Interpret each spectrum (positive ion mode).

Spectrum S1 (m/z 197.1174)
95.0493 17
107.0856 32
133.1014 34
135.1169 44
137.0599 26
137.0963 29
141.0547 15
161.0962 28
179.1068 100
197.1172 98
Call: Formula C11H16O3, ion [M+H]+. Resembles Loliolide (CC1(C)CC(O)CC2(C)OC(=O)C=C12) but not peak for peak; possibly an isomer. Compound class: Organoheterocyclic compounds > Benzofurans. Eluted at 829 s.
Peak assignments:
95.0493 C6H7O+
107.0856 C8H11+ (C3H6O3 lost)
133.1014 C10H13+ (CH2O2 + H2O lost)
135.1169 C10H15+ (CH2O3 lost)
137.0599 C8H9O2+ (C3H8O lost)
137.0963 C9H13O+ (C2H4O2 lost)
161.0962 C11H13O+ (2 H2O lost)
179.1068 C11H15O2+ (H2O lost)
197.1172 C11H17O3+ precursor

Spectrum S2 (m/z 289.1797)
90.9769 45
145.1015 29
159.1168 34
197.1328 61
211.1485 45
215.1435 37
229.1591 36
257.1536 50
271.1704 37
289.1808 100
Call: The ion is C18H25O3+. (p = 0.98). Eluted at 829 s.
Peak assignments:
159.1168 C12H15+
197.1328 C15H17+ (C3H8O3 lost)
211.1485 C16H19+ (C2H6O3 lost)
215.1435 C15H19O+ (C3H6O2 lost)
229.1591 C16H21O+ (C2H4O2 lost)
257.1536 C17H21O2+ (CH4O lost)
271.1704 C18H23O2+ (H2O lost)
289.1808 C18H25O3+ precursor

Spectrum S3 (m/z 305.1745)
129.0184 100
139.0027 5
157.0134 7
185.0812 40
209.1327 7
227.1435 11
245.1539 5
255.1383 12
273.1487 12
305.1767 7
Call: Best ion formula, uncertain: C18H25O4+. Another ion of the same compound would help confirm this. (p = 0.67). Eluted at 831 s.
Peak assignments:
129.0184 C5H5O4+
185.0812 C9H13O4+
209.1327 C16H17+ (C2H8O4 lost)
227.1435 C16H19O+ (C2H6O3 lost)
245.1539 C16H21O2+ (C2H4O2 lost)
255.1383 C17H19O2+ (CH6O2 lost)
273.1487 C17H21O3+ (CH4O lost)
305.1767 C18H25O4+ precursor

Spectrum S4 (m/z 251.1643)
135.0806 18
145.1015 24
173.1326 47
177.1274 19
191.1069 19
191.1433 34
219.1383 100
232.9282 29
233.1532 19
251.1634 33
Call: Likely formula C15H22O3 ([M+H]+, ion C15H23O3+). (p = 0.90). Eluted at 831 s.
Peak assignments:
135.0806 C9H11O+
173.1326 C13H17+ (C2H6O3 lost)
177.1274 C12H17O+ (C3H6O2 lost)
191.1069 C12H15O2+ (C3H8O lost)
191.1433 C13H19O+ (C2H4O2 lost)
219.1383 C14H19O2+ (CH4O lost)
233.1532 C15H21O2+ (H2O lost)
251.1634 C15H23O3+ precursor

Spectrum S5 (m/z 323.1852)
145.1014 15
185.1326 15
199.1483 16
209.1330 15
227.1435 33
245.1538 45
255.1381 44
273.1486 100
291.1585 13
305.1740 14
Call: Likely formula C18H26O5 ([M+H]+, ion C18H27O5+). (p = 0.90). Eluted at 831 s.
Peak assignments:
185.1326 C14H17+
199.1483 C15H19+
209.1330 C16H17+
227.1435 C16H19O+ (C2H8O4 lost)
245.1538 C16H21O2+ (C2H6O3 lost)
255.1381 C17H19O2+ (CH8O3 lost)
273.1486 C17H21O3+ (CH6O2 lost)
291.1585 C17H23O4+ (CH4O lost)

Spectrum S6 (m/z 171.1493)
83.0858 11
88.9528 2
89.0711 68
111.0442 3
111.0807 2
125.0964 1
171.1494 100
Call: Likely formula C9H18N2O ([M+H]+, ion C9H19N2O+). (p = 0.90). Eluted at 832 s.
Chance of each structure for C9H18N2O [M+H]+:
3-Cyclohexyl-1,1-dimethylurea, CN(C)C(=O)NC1CCCCC1 0.12
1-Cyclohexyl-3-ethylurea, CCNC(=O)NC1CCCCC1 0.05
other 0.83
Peak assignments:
83.0858 C6H11+ (C3H8N2O lost)
89.0711 C3H9N2O+ (C6H10 lost)
171.1494 C9H19N2O+ precursor

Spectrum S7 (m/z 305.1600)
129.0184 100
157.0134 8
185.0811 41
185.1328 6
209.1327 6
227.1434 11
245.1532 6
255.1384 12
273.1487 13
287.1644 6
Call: Likely formula C14H24O7 ([M+H]+, ion C14H25O7+). (p = 0.99). Eluted at 834 s.
Peak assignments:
129.0184 C5H5O4+
157.0134 C6H5O5+
185.0811 C9H13O4+

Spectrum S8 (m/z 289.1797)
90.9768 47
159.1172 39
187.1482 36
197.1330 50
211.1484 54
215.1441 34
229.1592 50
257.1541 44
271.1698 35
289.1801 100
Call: The ion is C18H25O3+. (p = 1.00). Eluted at 835 s.
Peak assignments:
159.1172 C12H15+
187.1482 C14H19+
197.1330 C15H17+ (C3H8O3 lost)
211.1484 C16H19+ (C2H6O3 lost)
215.1441 C15H19O+ (C3H6O2 lost)
229.1592 C16H21O+ (C2H4O2 lost)
257.1541 C17H21O2+ (CH4O lost)
271.1698 C18H23O2+ (H2O lost)
289.1801 C18H25O3+ precursor

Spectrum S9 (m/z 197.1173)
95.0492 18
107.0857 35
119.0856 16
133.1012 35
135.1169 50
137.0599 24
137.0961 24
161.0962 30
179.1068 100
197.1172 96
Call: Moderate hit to Loliolide, CC1(C)CC(O)CC2(C)OC(=O)C=C12; C11H16O3 as [M+H]+. The formula is firmer than the structure. (Benzofurans). Eluted at 835 s.
Peak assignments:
95.0492 C6H7O+
107.0857 C8H11+ (C3H6O3 lost)
119.0856 C9H11+ (C2H6O3 lost)
133.1012 C10H13+ (CH2O2 + H2O lost)
135.1169 C10H15+ (CH2O3 lost)
137.0599 C8H9O2+ (C3H8O lost)
137.0961 C9H13O+ (C2H4O2 lost)
161.0962 C11H13O+ (2 H2O lost)
179.1068 C11H15O2+ (H2O lost)
197.1172 C11H17O3+ precursor

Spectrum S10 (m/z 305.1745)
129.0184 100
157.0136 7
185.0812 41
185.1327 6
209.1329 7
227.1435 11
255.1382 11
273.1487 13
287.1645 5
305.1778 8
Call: The ion is best explained as C18H25O4+. Eluted at 836 s.
Peak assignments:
129.0184 C5H5O4+
185.0812 C9H13O4+
185.1327 C14H17+
209.1329 C16H17+ (C2H8O4 lost)
227.1435 C16H19O+ (C2H6O3 lost)
255.1382 C17H19O2+ (CH6O2 lost)
273.1487 C17H21O3+ (CH4O lost)
287.1645 C18H23O3+ (H2O lost)
305.1778 C18H25O4+ precursor

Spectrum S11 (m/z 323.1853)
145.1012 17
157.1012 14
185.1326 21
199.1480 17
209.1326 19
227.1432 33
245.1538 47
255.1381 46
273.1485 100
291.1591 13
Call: Likely formula C18H26O5 ([M+H]+, ion C18H27O5+). (p = 0.90). Eluted at 837 s.
Peak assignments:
157.1012 C12H13+
185.1326 C14H17+
199.1480 C15H19+
209.1326 C16H17+
227.1432 C16H19O+ (C2H8O4 lost)
245.1538 C16H21O2+ (C2H6O3 lost)
255.1381 C17H19O2+ (CH8O3 lost)
273.1485 C17H21O3+ (CH6O2 lost)
291.1591 C17H23O4+ (CH4O lost)

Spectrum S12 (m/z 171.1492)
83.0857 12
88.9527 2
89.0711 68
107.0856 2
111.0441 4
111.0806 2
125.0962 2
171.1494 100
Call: Likely formula C9H18N2O ([M+H]+, ion C9H19N2O+). (p = 0.90). Eluted at 838 s.
Chance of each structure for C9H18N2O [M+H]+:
3-Cyclohexyl-1,1-dimethylurea, CN(C)C(=O)NC1CCCCC1 0.12
1-Cyclohexyl-3-ethylurea, CCNC(=O)NC1CCCCC1 0.05
other 0.83
Peak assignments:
83.0857 C6H11+ (C3H8N2O lost)
89.0711 C3H9N2O+ (C6H10 lost)
171.1494 C9H19N2O+ precursor

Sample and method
Source given for the study: environmental samples
MS platform: Q Exactive
This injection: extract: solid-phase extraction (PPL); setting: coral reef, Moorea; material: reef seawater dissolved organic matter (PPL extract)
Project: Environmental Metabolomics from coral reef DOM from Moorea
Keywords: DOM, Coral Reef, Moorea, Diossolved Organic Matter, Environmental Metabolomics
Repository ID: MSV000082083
